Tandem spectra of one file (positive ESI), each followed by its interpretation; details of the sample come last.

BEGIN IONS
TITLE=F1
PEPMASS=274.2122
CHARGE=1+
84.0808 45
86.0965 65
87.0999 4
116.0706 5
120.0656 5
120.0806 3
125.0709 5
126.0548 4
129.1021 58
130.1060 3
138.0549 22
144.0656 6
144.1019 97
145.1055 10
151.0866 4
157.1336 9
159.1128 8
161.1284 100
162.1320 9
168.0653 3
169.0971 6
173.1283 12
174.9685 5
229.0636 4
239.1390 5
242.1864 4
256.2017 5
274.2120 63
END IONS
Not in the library, but it fragments like isoleucyl-lysine (CCC(C)C(N)C(=O)NC(CCCCN)C(=O)O) offset by +14.0157 = +CH2. (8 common, 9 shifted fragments) So [M+H]+ of C13H27N3O3. The scaffold is a hypothesis. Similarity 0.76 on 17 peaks. RT = 0.5 min.
Annotated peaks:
274.2120 = precursor
256.2017 = C13H26N3O2+ (loss of H2O)
242.1864 = C12H24N3O2+ (loss of CH4O)
161.1284 = C7H17N2O2+
157.1336 = C8H17N2O+
144.1019 = C7H14NO2+
144.0656 = C6H10NO3+
129.1021 = C6H13N2O+
120.0806 = C8H10N+
120.0656 = C4H10NO3+
116.0706 = C5H10NO2+
86.0965 = C5H12N+
84.0808 = C5H10N+

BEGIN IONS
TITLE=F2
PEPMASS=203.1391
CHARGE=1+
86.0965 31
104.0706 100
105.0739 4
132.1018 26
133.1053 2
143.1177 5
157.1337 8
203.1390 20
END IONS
C9H19N2O3+; most likely C9H18N2O3 as [M+H]+. No structure assigned. Estimated probability 0.98. RT = 0.5 min.
Annotated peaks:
203.1390 = precursor
157.1337 = C8H17N2O+ (loss of CH2O2)
143.1177 = C7H15N2O+ (loss of C2H4O2)
132.1018 = C6H14NO2+ (loss of C3H5NO)
104.0706 = C4H10NO2+ (loss of C5H9NO)
86.0965 = C5H12N+

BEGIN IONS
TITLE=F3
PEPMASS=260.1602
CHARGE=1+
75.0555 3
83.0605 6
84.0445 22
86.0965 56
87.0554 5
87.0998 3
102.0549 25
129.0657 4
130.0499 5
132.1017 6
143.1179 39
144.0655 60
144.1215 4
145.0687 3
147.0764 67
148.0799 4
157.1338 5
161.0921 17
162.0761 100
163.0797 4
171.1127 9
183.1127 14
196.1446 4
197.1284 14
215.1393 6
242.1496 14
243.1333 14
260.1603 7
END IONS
C11H22N3O4+; most likely C11H21N3O4 as [M+H]+. No structure assigned. Estimated probability 0.99. RT = 0.5 min.
Annotated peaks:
260.1603 = precursor
243.1333 = C11H19N2O4+ (loss of NH3)
242.1496 = C11H20N3O3+ (loss of H2O)
215.1393 = C10H19N2O3+ (loss of CH3NO)
197.1284 = C10H17N2O2+ (loss of CH5NO2)
183.1127 = C9H15N2O2+ (loss of C2H7NO2)
171.1127 = C8H15N2O2+ (loss of C3H7NO2)
162.0761 = C6H12NO4+ (loss of C5H10N2)
161.0921 = C6H13N2O3+ (loss of C5H9NO)
157.1338 = C8H17N2O+
147.0764 = C5H11N2O3+
144.0655 = C6H10NO3+
143.1179 = C7H15N2O+
132.1017 = C6H14NO2+
130.0499 = C5H8NO3+
129.0657 = C5H9N2O2+
102.0549 = C4H8NO2+
87.0554 = C3H7N2O+
86.0965 = C5H12N+
84.0445 = C4H6NO+
83.0605 = C4H7N2+

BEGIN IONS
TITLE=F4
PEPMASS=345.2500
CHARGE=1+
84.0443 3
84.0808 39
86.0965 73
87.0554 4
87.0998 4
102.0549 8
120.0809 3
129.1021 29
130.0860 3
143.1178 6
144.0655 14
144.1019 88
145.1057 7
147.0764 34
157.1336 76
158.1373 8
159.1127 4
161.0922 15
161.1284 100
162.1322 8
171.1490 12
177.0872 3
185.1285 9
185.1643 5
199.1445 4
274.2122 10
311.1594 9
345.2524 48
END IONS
C16H33N4O4+; most likely C16H32N4O4 as [M+H]+. No structure assigned. Estimated probability 0.99. RT = 0.6 min.
Annotated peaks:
345.2524 = precursor
274.2122 = C13H28N3O3+ (loss of C3H5NO)
185.1643 = C10H21N2O+
185.1285 = C9H17N2O2+
171.1490 = C9H19N2O+
161.1284 = C7H17N2O2+
161.0922 = C6H13N2O3+
159.1127 = C7H15N2O2+
157.1336 = C8H17N2O+
147.0764 = C5H11N2O3+
144.1019 = C7H14NO2+
144.0655 = C6H10NO3+
143.1178 = C7H15N2O+
129.1021 = C6H13N2O+
102.0549 = C4H8NO2+
86.0965 = C5H12N+
84.0808 = C5H10N+

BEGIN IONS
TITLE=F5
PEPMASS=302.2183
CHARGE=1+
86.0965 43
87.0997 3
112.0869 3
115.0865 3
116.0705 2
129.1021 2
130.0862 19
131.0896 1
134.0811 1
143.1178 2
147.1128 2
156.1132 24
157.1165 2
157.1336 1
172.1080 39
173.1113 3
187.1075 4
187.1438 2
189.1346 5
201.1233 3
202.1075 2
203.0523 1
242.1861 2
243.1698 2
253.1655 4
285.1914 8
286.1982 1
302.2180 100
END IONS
C13H28N5O3+; most likely C13H27N5O3 as [M+H]+. No structure assigned. Estimated probability 0.99. RT = 0.6 min.
Annotated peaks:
302.2180 = precursor
285.1914 = C13H25N4O3+ (loss of NH3)
253.1655 = C12H21N4O2+ (loss of CH7NO)
243.1698 = C12H23N2O3+ (loss of CH5N3)
201.1233 = C9H17N2O3+
189.1346 = C7H17N4O2+
187.1075 = C8H15N2O3+
172.1080 = C7H14N3O2+
156.1132 = C7H14N3O+
147.1128 = C6H15N2O2+
130.0862 = C6H12NO2+
129.1021 = C6H13N2O+
115.0865 = C5H11N2O+
112.0869 = C5H10N3+
86.0965 = C5H12N+

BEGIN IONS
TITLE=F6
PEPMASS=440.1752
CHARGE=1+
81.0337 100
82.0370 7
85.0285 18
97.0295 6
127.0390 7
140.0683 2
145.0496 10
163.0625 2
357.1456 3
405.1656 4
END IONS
C17H30NO12+; most likely C17H26O12 as [M+NH4]+. No structure assigned. Estimated probability 0.98. RT = 0.6 min.
Annotated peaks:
145.0496 = C6H9O4+
127.0390 = C6H7O3+
85.0285 = C4H5O2+
81.0337 = C5H5O+

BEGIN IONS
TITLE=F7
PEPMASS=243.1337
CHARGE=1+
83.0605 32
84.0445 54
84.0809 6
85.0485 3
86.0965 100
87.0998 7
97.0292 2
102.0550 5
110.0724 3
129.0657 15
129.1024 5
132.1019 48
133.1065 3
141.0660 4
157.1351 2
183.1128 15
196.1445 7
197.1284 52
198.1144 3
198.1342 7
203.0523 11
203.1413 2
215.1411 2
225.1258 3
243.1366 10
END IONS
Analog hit: Pyroglutamylvaline | CC(C)C(NC(=O)C1CCC(=O)N1)C(=O)O | [M+H]+ | delta +14.0157 | +CH2. 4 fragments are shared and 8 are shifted. Ion C11H19N2O4+, neutral C11H18N2O4. The scaffold is a hypothesis. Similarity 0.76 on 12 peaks. RT = 0.6 min.
Annotated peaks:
243.1366 = precursor
197.1284 = C10H17N2O2+ (loss of CH2O2)
183.1128 = C9H15N2O2+ (loss of C2H4O2)
132.1019 = C6H14NO2+
129.0657 = C5H9N2O2+
86.0965 = C5H12N+
84.0809 = C5H10N+
84.0445 = C4H6NO+

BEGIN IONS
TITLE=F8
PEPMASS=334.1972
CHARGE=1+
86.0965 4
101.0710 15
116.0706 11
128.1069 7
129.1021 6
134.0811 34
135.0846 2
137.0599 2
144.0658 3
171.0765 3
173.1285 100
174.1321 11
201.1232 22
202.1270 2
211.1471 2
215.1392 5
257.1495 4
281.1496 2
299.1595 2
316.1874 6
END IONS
C14H28N3O6+; most likely C14H27N3O6 as [M+H]+. No structure assigned. Estimated probability 1.00. RT = 0.7 min.
Annotated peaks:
316.1874 = C14H26N3O5+ (loss of H2O)
215.1392 = C10H19N2O3+
201.1232 = C9H17N2O3+
173.1285 = C8H17N2O2+
134.0811 = C5H12NO3+
129.1021 = C6H13N2O+
128.1069 = C7H14NO+
116.0706 = C5H10NO2+
101.0710 = C4H9N2O+

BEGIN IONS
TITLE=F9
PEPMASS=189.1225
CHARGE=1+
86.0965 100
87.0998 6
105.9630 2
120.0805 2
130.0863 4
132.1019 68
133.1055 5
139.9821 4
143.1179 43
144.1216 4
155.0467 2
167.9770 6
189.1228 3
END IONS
Ion formula C8H17N2O3+; adduct and structure open. Estimated probability 1.00. RT = 0.7 min.
Annotated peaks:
189.1228 = precursor
143.1179 = C7H15N2O+ (loss of CH2O2)
132.1019 = C6H14NO2+ (loss of C2H3NO)
130.0863 = C6H12NO2+ (loss of C2H5NO)
86.0965 = C5H12N+

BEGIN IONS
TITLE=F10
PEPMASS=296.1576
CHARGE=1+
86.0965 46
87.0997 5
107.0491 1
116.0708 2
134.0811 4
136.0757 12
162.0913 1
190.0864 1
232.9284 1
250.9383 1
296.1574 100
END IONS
C12H23N3NaO4+; most likely C12H23N3O4 as [M+Na]+. No structure assigned. This ion alone may not settle the call. Estimated probability 0.92. RT = 0.7 min.
Annotated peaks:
296.1574 = precursor
136.0757 = C8H10NO+
134.0811 = C5H12NO3+
86.0965 = C5H12N+

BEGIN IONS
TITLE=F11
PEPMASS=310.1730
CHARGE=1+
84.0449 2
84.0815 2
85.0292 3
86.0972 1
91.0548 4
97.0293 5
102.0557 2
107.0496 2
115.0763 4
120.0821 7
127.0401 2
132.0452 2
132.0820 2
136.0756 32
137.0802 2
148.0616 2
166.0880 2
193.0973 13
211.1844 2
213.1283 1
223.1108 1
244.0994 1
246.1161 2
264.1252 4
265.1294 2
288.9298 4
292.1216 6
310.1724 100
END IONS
C13H25N3NaO4+; most likely C13H25N3O4 as [M+Na]+. No structure assigned. This ion alone may not settle the call. Estimated probability 0.92. RT = 0.8 min.
Annotated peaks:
310.1724 = precursor
193.0973 = C10H13N2O2+
136.0756 = C8H10NO+
132.0452 = C8H6NO+
115.0763 = C6H11O2+
107.0496 = C7H7O+
102.0557 = C4H8NO2+
97.0293 = C5H5O2+
91.0548 = C7H7+
86.0972 = C5H12N+
85.0292 = C4H5O2+
84.0815 = C5H10N+
84.0449 = C4H6NO+

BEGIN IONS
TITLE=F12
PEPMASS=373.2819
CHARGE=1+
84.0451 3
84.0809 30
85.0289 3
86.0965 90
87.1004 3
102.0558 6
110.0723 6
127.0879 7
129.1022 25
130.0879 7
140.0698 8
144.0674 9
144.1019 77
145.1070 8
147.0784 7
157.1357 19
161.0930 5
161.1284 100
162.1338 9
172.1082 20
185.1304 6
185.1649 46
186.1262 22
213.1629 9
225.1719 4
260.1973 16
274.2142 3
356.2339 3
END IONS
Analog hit: leucylvalyllysine | CC(C)CC(N)C(=O)NC(C(=O)NC(CCCCN)C(=O)O)C(C)C | [M+H]+ | delta +14.0157 | +CH2. (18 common, 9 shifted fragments) That gives C18H36N4O4 ([M+H]+). The scaffold is a hypothesis. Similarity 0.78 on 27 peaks. RT = 0.8 min.
Annotated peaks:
260.1973 = C12H26N3O3+
225.1719 = C11H21N4O+
213.1629 = C16H21+
185.1649 = C10H21N2O+
161.1284 = C7H17N2O2+
161.0930 = C6H13N2O3+
144.1019 = C7H14NO2+
129.1022 = C6H13N2O+
102.0558 = C4H8NO2+
86.0965 = C5H12N+
84.0809 = C5H10N+
84.0451 = C4H6NO+

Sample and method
Organism: Zea mays with Bacillus subtilis
Acquired on: Q-Exactive
Preparation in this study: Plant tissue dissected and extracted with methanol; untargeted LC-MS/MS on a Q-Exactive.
Extract: methanol
Material: corn plant tissue
Treatment: Bacillus subtilis inoculation
Data set: Corn-Bacillus Interaction V
